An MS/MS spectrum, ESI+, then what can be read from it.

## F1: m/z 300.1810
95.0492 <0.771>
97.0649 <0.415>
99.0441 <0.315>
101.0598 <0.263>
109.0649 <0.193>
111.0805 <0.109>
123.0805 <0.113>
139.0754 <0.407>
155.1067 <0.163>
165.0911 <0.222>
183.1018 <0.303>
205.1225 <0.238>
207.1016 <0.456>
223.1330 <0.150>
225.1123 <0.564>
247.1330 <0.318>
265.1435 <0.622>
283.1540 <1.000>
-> Likely formula C15H22O5 ([M+NH4]+, ion C15H26NO5+). It comes off at 328 s.

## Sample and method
MS platform: Q Exactive
Study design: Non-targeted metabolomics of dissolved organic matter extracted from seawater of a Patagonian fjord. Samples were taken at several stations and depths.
Run type: blank
Dataset: DOM - Patagonia Fjord
Repository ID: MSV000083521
